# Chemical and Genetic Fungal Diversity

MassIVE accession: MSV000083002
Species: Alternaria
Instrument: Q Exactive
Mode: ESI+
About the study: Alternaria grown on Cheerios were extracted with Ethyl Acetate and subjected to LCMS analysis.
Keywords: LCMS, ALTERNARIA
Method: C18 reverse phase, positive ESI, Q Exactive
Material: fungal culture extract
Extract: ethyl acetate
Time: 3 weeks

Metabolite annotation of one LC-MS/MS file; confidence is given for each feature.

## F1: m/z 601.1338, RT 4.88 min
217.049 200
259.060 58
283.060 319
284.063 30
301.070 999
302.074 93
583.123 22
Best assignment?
Composition C32H25O12+; not identified further.
Peaks: 217.049: C12H9O4+; 259.060: C14H11O5+; 283.060: C16H11O5+; 301.070: C16H13O6+

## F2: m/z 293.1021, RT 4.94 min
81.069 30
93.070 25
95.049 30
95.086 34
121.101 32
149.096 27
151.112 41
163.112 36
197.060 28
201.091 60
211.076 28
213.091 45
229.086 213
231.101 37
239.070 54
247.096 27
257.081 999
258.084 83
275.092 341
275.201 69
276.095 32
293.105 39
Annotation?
[M+H]+ of C15H16O6. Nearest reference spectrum Altenuene, COc1cc(O)c2c(c1)C1=CC(O)C(O)CC1(C)OC2=O; the fit is partial, so an isomer is as likely. Class: Organoheterocyclic compounds > Benzopyrans.
Peaks: 197.060: C13H9O2+ (loss of C2H8O4); 201.091: C13H13O2+ (loss of C2H4O4); 211.076: C14H11O2+ (loss of CH6O4); 213.091: C14H13O2+ (loss of CH4O4); 229.086: C14H13O3+ (loss of CH2O2 + H2O); 231.101: C14H15O3+ (loss of CH2O3); 239.070: C15H11O3+ (loss of 3 H2O); 257.081: C15H13O4+ (loss of 2 H2O); 275.092: C15H15O5+ (loss of H2O); 293.105: C15H17O6+ precursor

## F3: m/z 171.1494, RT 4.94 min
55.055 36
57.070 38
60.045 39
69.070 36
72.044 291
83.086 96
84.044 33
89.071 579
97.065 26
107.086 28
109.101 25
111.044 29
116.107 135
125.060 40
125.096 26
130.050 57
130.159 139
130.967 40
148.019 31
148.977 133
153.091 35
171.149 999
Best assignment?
Likely formula C9H18N2O ([M+H]+, ion C9H19N2O+).
Peaks: 55.055: C4H7+; 57.070: C4H9+; 60.045: C2H6NO+; 69.070: C5H9+; 72.044: C3H6NO+ (loss of C6H13N); 83.086: C6H11+ (loss of C3H8N2O); 84.044: C4H6NO+ (loss of C5H13N); 89.071: C3H9N2O+ (loss of C6H10); 97.065: C6H9O+ (loss of C3H10N2); 107.086: C8H11+ (loss of CH8N2O); 109.101: C8H13+ (loss of CH6N2O); 116.107: C6H14NO+ (loss of C3H5N); 125.096: C8H13O+ (loss of CH6N2); 171.149: C9H19N2O+ precursor

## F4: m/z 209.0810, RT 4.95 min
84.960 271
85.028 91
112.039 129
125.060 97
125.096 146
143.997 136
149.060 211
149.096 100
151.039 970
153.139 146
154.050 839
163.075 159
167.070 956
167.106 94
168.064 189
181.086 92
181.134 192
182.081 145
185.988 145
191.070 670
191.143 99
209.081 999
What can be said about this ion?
Likely formula C11H12O4 ([M+H]+, ion C11H13O4+).
Possible structures for C11H12O4 [M+H]+ (probability): Cc1cc(O)cc2c1C(=O)CC(C)(O)O2 (in silico) (6%); 1-(2,4-dihydroxy-6-methylphenyl)butane-1,3-dione, CC(=O)CC(=O)c1c(C)cc(O)cc1O (5%); 2,5-dihydroxy-2,8-dimethyl-3H-chromen-4-one, Cc1ccc(O)c2c1OC(C)(O)CC2=O (4%); other (85%)
Peaks: 85.028: C4H5O2+; 125.060: C7H9O2+ (loss of C4H4O2); 125.096: C8H13O+ (loss of C3O3); 149.060: C9H9O2+ (loss of C2H4O2); 151.039: C8H7O3+ (loss of C3H6O); 163.075: C10H11O2+ (loss of CH2O2); 167.070: C9H11O3+ (loss of C2H2O); 181.086: C10H13O3+ (loss of CO); 191.070: C11H11O3+ (loss of H2O); 209.081: C11H13O4+ precursor

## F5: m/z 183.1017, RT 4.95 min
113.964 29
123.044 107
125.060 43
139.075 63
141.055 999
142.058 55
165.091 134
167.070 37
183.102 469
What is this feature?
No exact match. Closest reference: 2-Methyl-5-(prop-1-en-2-yl)cyclohex-3-enone, C=C(C)C1C=CC(C)C(=O)C1 ([M+H]+ 151.1117), shifted by +31.9898 (+O2). So [M+H]+ of C10H14O3. Suggests two more oxygens. The scaffold is a hypothesis.
Peaks: 123.044: C7H7O2+ (loss of C3H8O); 125.060: C7H9O2+ (loss of C3H6O); 139.075: C8H11O2+ (loss of C2H4O); 141.055: C7H9O3+ (loss of C3H6); 165.091: C10H13O2+ (loss of H2O); 183.102: C10H15O3+ precursor

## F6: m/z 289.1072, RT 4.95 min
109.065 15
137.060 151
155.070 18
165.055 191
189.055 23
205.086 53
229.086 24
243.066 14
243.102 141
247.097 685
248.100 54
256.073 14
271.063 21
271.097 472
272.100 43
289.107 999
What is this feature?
Likely formula C16H16O5 ([M+H]+, ion C16H17O5+).
Possible structures for C16H16O5 [M+H]+ (probability): COc1cc(O)cc2cc3c(c(O)c12)C(=O)CC(C)(O)C3 (6%); Torosachrysone, COc1cc(O)c2c(O)c3c(cc2c1)CC(C)(O)CC3=O (4%); other (90%)
Peaks: 137.060: C8H9O2+; 165.055: C9H9O3+; 205.086: C12H13O3+ (loss of C4H4O2); 243.102: C15H15O3+ (loss of CH2O2); 247.097: C14H15O4+ (loss of C2H2O); 271.097: C16H15O4+ (loss of H2O); 289.107: C16H17O5+ precursor

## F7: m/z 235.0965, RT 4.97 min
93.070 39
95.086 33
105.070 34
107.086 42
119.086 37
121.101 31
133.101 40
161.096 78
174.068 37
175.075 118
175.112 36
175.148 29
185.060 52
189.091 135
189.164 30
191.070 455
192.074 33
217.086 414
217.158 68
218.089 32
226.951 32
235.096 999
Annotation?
Likely formula C13H14O4 ([M+H]+, ion C13H15O4+).
Peaks: 93.070: C7H9+; 95.086: C7H11+; 105.070: C8H9+; 107.086: C8H11+; 119.086: C9H11+; 121.101: C9H13+; 133.101: C10H13+; 161.096: C11H13O+ (loss of C2H2O3); 175.075: C11H11O2+ (loss of C2H4O2); 185.060: C12H9O2+ (loss of CH6O2); 189.091: C12H13O2+ (loss of CH2O2); 191.070: C11H11O3+ (loss of C2H4O); 217.086: C13H13O3+ (loss of H2O); 235.096: C13H15O4+ precursor

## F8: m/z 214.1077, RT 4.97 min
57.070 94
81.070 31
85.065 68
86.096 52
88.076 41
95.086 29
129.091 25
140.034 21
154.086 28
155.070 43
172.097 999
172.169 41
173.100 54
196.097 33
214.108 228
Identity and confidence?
Composition C10H16NO4+; not identified further.
Peaks: 57.070: C4H9+; 85.065: C5H9O+; 86.096: C5H12N+; 88.076: C4H10NO+; 155.070: C8H11O3+ (loss of C2H5NO); 172.097: C8H14NO3+ (loss of C2H2O); 214.108: C10H16NO4+ precursor

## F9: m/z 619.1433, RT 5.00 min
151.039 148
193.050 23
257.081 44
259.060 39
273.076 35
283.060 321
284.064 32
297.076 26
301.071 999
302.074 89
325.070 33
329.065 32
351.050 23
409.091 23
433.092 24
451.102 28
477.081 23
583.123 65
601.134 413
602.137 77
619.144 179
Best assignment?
No confident match or formula.

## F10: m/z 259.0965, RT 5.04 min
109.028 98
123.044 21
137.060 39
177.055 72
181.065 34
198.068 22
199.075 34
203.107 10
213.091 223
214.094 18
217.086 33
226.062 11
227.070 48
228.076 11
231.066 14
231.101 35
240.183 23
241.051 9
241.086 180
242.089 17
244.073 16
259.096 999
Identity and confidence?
Composition C15H15O4+; not identified further.
Peaks: 109.028: C6H5O2+; 123.044: C7H7O2+; 137.060: C8H9O2+; 177.055: C10H9O3+ (loss of C5H6O); 181.065: C13H9O+ (loss of C2H6O3); 198.068: C13H10O2+•; 199.075: C13H11O2+ (loss of C2H4O2); 203.107: C13H15O2+ (loss of C2O2); 213.091: C14H13O2+ (loss of CH2O2); 217.086: C13H13O3+ (loss of C2H2O); 227.070: C14H11O3+ (loss of CH4O); 231.066: C13H11O4+ (loss of C2H4); 231.101: C14H15O3+ (loss of CO); 241.086: C15H13O3+ (loss of H2O); 259.096: C15H15O4+ precursor

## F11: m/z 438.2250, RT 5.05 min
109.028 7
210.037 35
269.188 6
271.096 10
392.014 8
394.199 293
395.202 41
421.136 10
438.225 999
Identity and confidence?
Likely formula C24H33NO5 ([M+Na]+, ion C24H33NNaO5+).
Peaks: 210.037: C7H9NNaO5+; 394.199: C22H29NNaO4+ (loss of C2H4O); 438.225: C24H33NNaO5+ precursor

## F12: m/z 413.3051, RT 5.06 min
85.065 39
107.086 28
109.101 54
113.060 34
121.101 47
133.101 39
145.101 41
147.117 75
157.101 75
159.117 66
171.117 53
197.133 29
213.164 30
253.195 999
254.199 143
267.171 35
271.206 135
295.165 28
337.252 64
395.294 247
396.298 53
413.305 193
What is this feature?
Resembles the [M+H-H2O]+ spectrum of diosgenin (CC1CCC2(OC1)OC1CC3C4CC=C5CC(O)CCC5(C)C4CCC3(C)C1C2C, m/z 397.3101); the precursor differs by +O. That gives C27H41O3+. The formula is firmer than the structure.
Peaks: 107.086: C8H11+; 109.101: C8H13+; 121.101: C9H13+; 133.101: C10H13+; 145.101: C11H13+; 147.117: C11H15+; 157.101: C12H13+; 159.117: C12H15+; 171.117: C13H15+; 213.164: C16H21+; 253.195: C19H25+; 271.206: C19H27O+; 395.294: C27H39O2+ (loss of H2O); 413.305: C27H41O3+ precursor

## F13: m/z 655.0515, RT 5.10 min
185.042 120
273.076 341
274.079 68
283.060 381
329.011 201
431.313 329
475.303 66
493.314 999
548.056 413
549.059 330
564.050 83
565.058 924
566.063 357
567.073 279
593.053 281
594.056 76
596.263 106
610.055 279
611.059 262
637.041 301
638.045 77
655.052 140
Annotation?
No confident match or formula.

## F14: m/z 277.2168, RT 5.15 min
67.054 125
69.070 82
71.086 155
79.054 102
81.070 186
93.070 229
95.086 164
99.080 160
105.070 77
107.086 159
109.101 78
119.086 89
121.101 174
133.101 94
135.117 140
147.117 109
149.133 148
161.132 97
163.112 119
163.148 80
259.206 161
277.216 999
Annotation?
Composition C18H29O2+; not identified further.
Peaks: 67.054: C5H7+; 69.070: C5H9+; 71.086: C5H11+; 79.054: C6H7+; 81.070: C6H9+; 93.070: C7H9+; 95.086: C7H11+; 99.080: C6H11O+; 105.070: C8H9+; 107.086: C8H11+; 109.101: C8H13+; 119.086: C9H11+; 121.101: C9H13+; 133.101: C10H13+; 135.117: C10H15+; 147.117: C11H15+; 149.133: C11H17+; 161.132: C12H17+; 163.112: C11H15O+; 163.148: C12H19+; 259.206: C18H27O+ (loss of H2O); 277.216: C18H29O2+ precursor

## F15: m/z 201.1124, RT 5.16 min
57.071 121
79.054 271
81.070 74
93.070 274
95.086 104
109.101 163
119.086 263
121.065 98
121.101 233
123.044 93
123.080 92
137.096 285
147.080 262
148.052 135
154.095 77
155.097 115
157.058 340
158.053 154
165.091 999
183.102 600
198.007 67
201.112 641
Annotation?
Likely formula C10H16O4 ([M+H]+, ion C10H17O4+).
Peaks: 57.071: C4H9+; 79.054: C6H7+; 81.070: C6H9+; 93.070: C7H9+; 95.086: C7H11+; 109.101: C8H13+ (loss of C2H4O4); 119.086: C9H11+ (loss of CH6O4); 121.065: C8H9O+ (loss of C2H8O3); 121.101: C9H13+ (loss of CH4O4); 123.044: C7H7O2+ (loss of C3H10O2); 123.080: C8H11O+ (loss of C2H6O3); 137.096: C9H13O+ (loss of CH2O2 + H2O); 147.080: C10H11O+ (loss of 3 H2O); 165.091: C10H13O2+ (loss of 2 H2O); 183.102: C10H15O3+ (loss of H2O); 201.112: C10H17O4+ precursor

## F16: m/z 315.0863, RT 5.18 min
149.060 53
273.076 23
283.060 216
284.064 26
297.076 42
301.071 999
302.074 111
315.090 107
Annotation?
Composition C17H15O6+; not identified further.
Peaks: 149.060: C9H9O2+; 283.060: C16H11O5+ (loss of CH4O); 297.076: C17H13O5+ (loss of H2O); 301.071: C16H13O6+ (loss of CH2)

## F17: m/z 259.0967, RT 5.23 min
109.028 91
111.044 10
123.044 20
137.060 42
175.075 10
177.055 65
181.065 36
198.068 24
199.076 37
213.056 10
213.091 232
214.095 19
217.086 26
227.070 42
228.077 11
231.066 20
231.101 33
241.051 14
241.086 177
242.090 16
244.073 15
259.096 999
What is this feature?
Likely formula C15H14O4 ([M+H]+, ion C15H15O4+).
Peaks: 109.028: C6H5O2+; 111.044: C6H7O2+; 123.044: C7H7O2+; 137.060: C8H9O2+; 175.075: C11H11O2+ (loss of C4H4O2); 177.055: C10H9O3+ (loss of C5H6O); 181.065: C13H9O+ (loss of C2H6O3); 198.068: C13H10O2+•; 199.076: C13H11O2+ (loss of C2H4O2); 213.091: C14H13O2+ (loss of CH2O2); 217.086: C13H13O3+ (loss of C2H2O); 227.070: C14H11O3+ (loss of CH4O); 231.066: C13H11O4+ (loss of C2H4); 231.101: C14H15O3+ (loss of CO); 241.086: C15H13O3+ (loss of H2O); 259.096: C15H15O4+ precursor

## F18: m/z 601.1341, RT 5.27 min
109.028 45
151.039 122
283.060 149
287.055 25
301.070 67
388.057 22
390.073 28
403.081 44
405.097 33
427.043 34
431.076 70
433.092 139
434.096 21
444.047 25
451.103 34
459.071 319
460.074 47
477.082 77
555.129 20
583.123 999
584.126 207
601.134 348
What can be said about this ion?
Likely formula C32H24O12 ([M+H]+, ion C32H25O12+).
Peaks: 109.028: C6H5O2+; 151.039: C8H7O3+; 283.060: C16H11O5+; 301.070: C16H13O6+; 403.081: C23H15O7+; 431.076: C24H15O8+; 433.092: C24H17O8+; 459.071: C25H15O9+; 477.082: C25H17O10+; 583.123: C32H23O11+ (loss of H2O); 601.134: C32H25O12+ precursor

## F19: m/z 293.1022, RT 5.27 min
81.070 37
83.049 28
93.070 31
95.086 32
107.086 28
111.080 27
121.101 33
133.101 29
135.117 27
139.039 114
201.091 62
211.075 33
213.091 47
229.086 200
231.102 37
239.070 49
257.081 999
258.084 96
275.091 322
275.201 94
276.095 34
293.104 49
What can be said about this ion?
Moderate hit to Altenuene, COc1cc(O)c2c(c1)C1=CC(O)C(O)CC1(C)OC2=O; C15H16O6 as [M+H]+. The formula is firmer than the structure. (Benzopyrans).
Peaks: 201.091: C13H13O2+ (loss of C2H4O4); 211.075: C14H11O2+ (loss of CH6O4); 213.091: C14H13O2+ (loss of CH4O4); 229.086: C14H13O3+ (loss of CH2O2 + H2O); 231.102: C14H15O3+ (loss of CH2O3); 239.070: C15H11O3+ (loss of 3 H2O); 257.081: C15H13O4+ (loss of 2 H2O); 275.091: C15H15O5+ (loss of H2O); 293.104: C15H17O6+ precursor

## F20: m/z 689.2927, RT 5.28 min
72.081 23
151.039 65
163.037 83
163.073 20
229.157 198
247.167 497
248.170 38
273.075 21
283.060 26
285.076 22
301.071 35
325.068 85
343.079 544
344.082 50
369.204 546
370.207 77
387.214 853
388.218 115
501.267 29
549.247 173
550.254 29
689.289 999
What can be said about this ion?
Unassigned.
